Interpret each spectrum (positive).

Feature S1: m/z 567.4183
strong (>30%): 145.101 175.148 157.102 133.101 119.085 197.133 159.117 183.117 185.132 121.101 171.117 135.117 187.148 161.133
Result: Ion formula C40H55O2+; adduct and structure open. Class: Prenol lipids. Estimated probability 1.00. Retention 460 s.
Peak assignments: 119.085 C9H11+ | 121.101 C9H13+ | 133.101 C10H13+ | 135.117 C10H15+ | 145.101 C11H13+ | 157.102 C12H13+ | 159.117 C12H15+ | 161.133 C12H17+ | 171.117 C13H15+ | 175.148 C13H19+ | 183.117 C14H15+ | 185.132 C14H17+ | 187.148 C14H19+ | 197.133 C15H17+

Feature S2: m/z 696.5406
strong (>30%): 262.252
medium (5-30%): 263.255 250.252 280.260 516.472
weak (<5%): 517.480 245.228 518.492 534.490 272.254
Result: Likely formula C40H73NO8 ([M+H]+, ion C40H74NO8+). Class: Sphingolipids. Estimated probability 0.99. Retention 520 s.
Peak assignments: 250.252 C17H32N+ | 262.252 C18H32N+

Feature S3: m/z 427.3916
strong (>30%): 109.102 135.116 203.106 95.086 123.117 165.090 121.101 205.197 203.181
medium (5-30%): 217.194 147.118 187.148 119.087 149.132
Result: Ion formula C30H51O+; adduct and structure open. Class: Prenol lipids. Estimated probability 1.00. Retention 521 s.
Peak assignments: 95.086 C7H11+ | 109.102 C8H13+ | 121.101 C9H13+ | 123.117 C9H15+ | 135.116 C10H15+ | 149.132 C11H17+ | 187.148 C14H19+ | 217.194 C16H25+
Structure candidates for C30H50O [M+H]+, most likely first: Friedelin, CC1C(=O)CCC2C1(C)CCC1C2(C)CCC2(C)C3CC(C)(C)CCC3(C)CCC12C 0.10 | cycloartenol, CC(C)=CCCC(C)C1CCC2(C)C3CCC4C(C)(C)C(O)CCC45CC35CCC12C 0.07 | 3-Epilupeol, C=C(C)C1CCC2(C)CCC3(C)C(CCC4C5(C)CCC(O)C(C)(C)C5CCC43C)C12 0.06 | none of these 0.77

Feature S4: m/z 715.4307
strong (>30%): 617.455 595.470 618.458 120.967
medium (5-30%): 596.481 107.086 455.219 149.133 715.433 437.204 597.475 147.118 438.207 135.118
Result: Likely formula C39H65O8P ([M+Na]+, ion C39H65NaO8P+). Class: Glycerophospholipids. Estimated probability 0.94. Retention 542 s.
Peak assignments: 107.086 C8H11+ | 135.118 C10H15+ | 437.204 C21H35NaO6P+ | 455.219 C23H36O7P+ | 595.470 C37H64NaO4+ (loss of C2HO4P) | 617.455 C39H62NaO4+ (loss of H3PO4) | 715.433 precursor

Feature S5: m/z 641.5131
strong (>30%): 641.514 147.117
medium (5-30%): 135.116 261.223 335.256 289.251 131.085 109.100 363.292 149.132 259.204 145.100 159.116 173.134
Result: Likely formula C41H68O5 ([M+H]+, ion C41H69O5+). Class: Glycerolipids. Estimated probability 0.97. Retention 520 s.
Peak assignments: 109.100 C8H13+ | 131.085 C10H11+ | 135.116 C10H15+ | 147.117 C11H15+ | 149.132 C11H17+ | 159.116 C12H15+ | 289.251 C20H33O+ | 641.514 precursor

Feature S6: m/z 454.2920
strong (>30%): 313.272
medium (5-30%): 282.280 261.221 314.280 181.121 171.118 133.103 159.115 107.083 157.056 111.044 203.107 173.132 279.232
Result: Level 3: LPE 16:0 | C21H44NO7P | [M+H]+. Branching and the place of the chain on the backbone are not determined. Retention 359 s.
Peak assignments: 111.044 C6H7O2+ | 173.132 C13H17+ | 203.107 C13H15O2+ | 261.221 C18H29O+ (loss of C3H16NO6P) | 279.232 C18H31O2+ (loss of C3H14NO5P) | 282.280 C18H36NO+ (loss of C3H9O6P)

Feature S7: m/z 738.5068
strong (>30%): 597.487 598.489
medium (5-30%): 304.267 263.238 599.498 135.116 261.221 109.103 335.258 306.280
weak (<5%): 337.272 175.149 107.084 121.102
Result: [M+H]+ of PE 36:5, C41H72NO8P (rule-based lipid annotation). Retention 526 s.
Peak assignments: 135.116 C10H15+ | 175.149 C13H19+ | 261.221 C18H29O+ | 263.238 C18H31O+ | 306.280 C20H36NO+ | 335.258 C21H35O3+ | 337.272 C21H37O3+ | 597.487 C39H65O4+ (loss of C2H8NO4P)

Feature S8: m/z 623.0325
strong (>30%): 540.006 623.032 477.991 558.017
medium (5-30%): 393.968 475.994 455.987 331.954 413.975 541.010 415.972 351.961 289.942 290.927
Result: Unknown. Retention 480 s.

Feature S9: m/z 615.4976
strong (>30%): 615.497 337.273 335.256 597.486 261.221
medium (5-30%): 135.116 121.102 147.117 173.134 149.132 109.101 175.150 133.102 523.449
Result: Ion formula probably C39H67O5+. Retention 515 s.
Peak assignments: 109.101 C8H13+ | 121.102 C9H13+ | 133.102 C10H13+ | 135.116 C10H15+ | 147.117 C11H15+ | 149.132 C11H17+ | 261.221 C18H29O+ | 335.256 C21H35O3+ | 337.273 C21H37O3+ | 523.449 C36H59O2+ (loss of C3H8O3) | 597.486 C39H65O4+ (loss of H2O) | 615.497 precursor

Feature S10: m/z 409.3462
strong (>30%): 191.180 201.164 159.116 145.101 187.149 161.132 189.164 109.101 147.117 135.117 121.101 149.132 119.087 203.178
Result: Ion formula C29H45O+; adduct and structure open. May be an in-source fragment. Estimated probability 1.00. Retention 474 s.
Peak assignments: 109.101 C8H13+ | 121.101 C9H13+ | 135.117 C10H15+ | 145.101 C11H13+ | 147.117 C11H15+ | 149.132 C11H17+ | 159.116 C12H15+ | 161.132 C12H17+ | 187.149 C14H19+ | 189.164 C14H21+ | 191.180 C14H23+ | 201.164 C15H21+ | 203.178 C15H23+

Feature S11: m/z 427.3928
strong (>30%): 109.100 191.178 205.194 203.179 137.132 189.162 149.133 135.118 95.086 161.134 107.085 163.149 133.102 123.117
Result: Likely formula C30H50O ([M+H]+, ion C30H51O+). Class: Prenol lipids. Estimated probability 0.92. Retention 462 s.
Peak assignments: 95.086 C7H11+ | 107.085 C8H11+ | 109.100 C8H13+ | 123.117 C9H15+ | 133.102 C10H13+ | 135.118 C10H15+ | 137.132 C10H17+ | 149.133 C11H17+ | 163.149 C12H19+ | 191.178 C14H23+ | 203.179 C15H23+

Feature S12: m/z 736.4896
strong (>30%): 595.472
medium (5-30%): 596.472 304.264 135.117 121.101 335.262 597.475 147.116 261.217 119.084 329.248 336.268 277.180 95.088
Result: Fragments are those of a phosphatidylethanolamine. Mass fits PE 36:6, C41H70NO8P, as [M+H]+. Retention 507 s.
Peak assignments: 121.101 C9H13+ | 135.117 C10H15+ | 147.116 C11H15+ | 277.180 C17H25O3+ | 304.264 C20H34NO+ | 329.248 C22H33O2+ | 335.262 C24H33N+• | 336.268 C24H34N+ | 595.472 C39H63O4+ (loss of C2H8NO4P)

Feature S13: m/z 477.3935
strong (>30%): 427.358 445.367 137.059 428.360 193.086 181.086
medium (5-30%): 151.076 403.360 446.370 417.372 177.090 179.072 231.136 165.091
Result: Likely formula C30H52O4 ([M+H]+, ion C30H53O4+). Estimated probability 0.94. Retention 538 s.
Peak assignments: 137.059 C8H9O2+ | 151.076 C9H11O2+ | 165.091 C10H13O2+ | 177.090 C11H13O2+ | 181.086 C10H13O3+ | 193.086 C11H13O3+ | 417.372 C28H49O2+ (loss of C2H4O2) | 427.358 C29H47O2+ (loss of CH6O2) | 445.367 C29H49O3+ (loss of CH4O)

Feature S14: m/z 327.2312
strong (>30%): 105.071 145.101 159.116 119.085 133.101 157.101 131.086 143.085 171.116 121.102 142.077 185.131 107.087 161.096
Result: Ion formula C22H31O2+; adduct and structure open. Estimated probability 0.98. Retention 364 s.
Peak assignments: 105.071 C8H9+ | 119.085 C9H11+ | 131.086 C10H11+ (loss of C12H20O2) | 133.101 C10H13+ (loss of C12H18O2) | 142.077 C11H10+• | 143.085 C11H11+ (loss of C11H20O2) | 145.101 C11H13+ (loss of C11H18O2) | 157.101 C12H13+ (loss of C10H18O2) | 161.096 C11H13O+ (loss of C11H18O) | 171.116 C13H15+ (loss of C9H16O2)
Structure candidates for C22H30O2 [M+H]+, most likely first: 2-Hydroxydesogestrel, C#CC1(O)CCC2C3CCC4=CCC(O)CC4C3C(=C)CC21CC 0.08 | 3b-Hydroxydesogestrel, C#CC1(O)CCC2C3CCC4=CC(O)CCC4C3C(=C)CC21CC 0.07 | Anordiol, C#CC1(O)CC2CCC3C(CCC4(C)C3CCC4(O)C#C)C2(C)C1 0.05 | none of these 0.80

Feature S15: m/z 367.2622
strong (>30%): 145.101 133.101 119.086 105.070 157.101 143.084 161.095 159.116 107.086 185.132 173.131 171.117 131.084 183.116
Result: Ion formula C25H35O2+; adduct and structure open. Class: Prenol lipids. Estimated probability 0.97. Retention 405 s.
Peak assignments: 105.070 C8H9+ | 107.086 C8H11+ | 119.086 C9H11+ | 133.101 C10H13+ | 145.101 C11H13+ | 157.101 C12H13+ | 159.116 C12H15+ | 161.095 C11H13O+ | 171.117 C13H15+ (loss of C12H20O2) | 183.116 C14H15+ (loss of C11H20O2) | 185.132 C14H17+ (loss of C11H18O2)

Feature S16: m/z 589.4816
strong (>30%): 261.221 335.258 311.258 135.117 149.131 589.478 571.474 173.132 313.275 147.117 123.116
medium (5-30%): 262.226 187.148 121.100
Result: Likely formula C37H64O5 ([M+H]+, ion C37H65O5+). Class: Glycerolipids. Estimated probability 0.96. Retention 510 s.
Peak assignments: 135.117 C10H15+ | 147.117 C11H15+ | 173.132 C13H17+ | 187.148 C14H19+ | 261.221 C18H29O+ | 311.258 C19H35O3+ | 313.275 C19H37O3+ | 335.258 C21H35O3+ | 571.474 C37H63O4+ (loss of H2O) | 589.478 precursor

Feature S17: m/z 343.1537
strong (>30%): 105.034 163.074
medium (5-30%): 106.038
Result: Ion formula C20H23O5+; adduct and structure open. Class: Benzene and substituted derivatives. Estimated probability 1.00. Retention 377 s.
Peak assignments: 105.034 C7H5O+ | 163.074 C10H11O2+ (loss of C10H12O3)

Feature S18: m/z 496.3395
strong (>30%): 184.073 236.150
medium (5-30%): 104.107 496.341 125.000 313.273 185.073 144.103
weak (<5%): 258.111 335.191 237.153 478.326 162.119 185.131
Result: Level 3: LPC 16:0 | C24H50NO7P | [M+H]+. The spectrum gives chain length, not branching or attachment site. Retention 363 s.
Peak assignments: 104.107 C5H14NO+ | 125.000 C2H6O4P+ | 144.103 C7H14NO2+ | 184.073 C5H15NO4P+ | 313.273 C19H37O3+ (loss of C5H14NO4P) | 496.341 precursor

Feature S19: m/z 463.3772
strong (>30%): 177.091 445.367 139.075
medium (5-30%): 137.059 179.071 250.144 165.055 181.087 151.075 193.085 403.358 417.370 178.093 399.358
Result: Ion formula probably C29H51O4+. Estimated probability 0.81. Retention 476 s.
Peak assignments: 137.059 C8H9O2+ | 139.075 C8H11O2+ | 151.075 C9H11O2+ | 165.055 C9H9O3+ | 177.091 C11H13O2+ | 181.087 C10H13O3+ | 193.085 C11H13O3+ | 403.358 C27H47O2+ (loss of C2H4O2) | 417.370 C28H49O2+ (loss of CH2O2) | 445.367 C29H49O3+ (loss of H2O)

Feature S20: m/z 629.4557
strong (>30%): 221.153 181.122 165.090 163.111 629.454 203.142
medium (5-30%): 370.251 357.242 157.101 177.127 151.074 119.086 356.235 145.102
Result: Ion formula C42H61O4+; adduct and structure open. Class: Prenol lipids. Estimated probability 0.93. Retention 458 s.
Peak assignments: 119.086 C9H11+ | 145.102 C11H13+ | 157.101 C12H13+ | 163.111 C11H15O+ | 177.127 C12H17O+ | 181.122 C11H17O2+ | 203.142 C14H19O+ | 221.153 C14H21O2+ | 356.235 C23H32O3+• | 357.242 C23H33O3+ | 370.251 C24H34O3+• | 629.454 precursor

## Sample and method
Species: Acer (maple)
Mass spectrometer: maXis
Study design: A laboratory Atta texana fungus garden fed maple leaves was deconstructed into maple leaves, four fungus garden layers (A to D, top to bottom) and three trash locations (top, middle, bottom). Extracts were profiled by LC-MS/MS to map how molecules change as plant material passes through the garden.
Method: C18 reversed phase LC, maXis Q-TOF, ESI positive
Material: maple leaves
Extract: dichloromethane-methanol (2:1)
Study: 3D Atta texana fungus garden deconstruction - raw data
Tags: Atta texana, Fungus-growing Atta texana
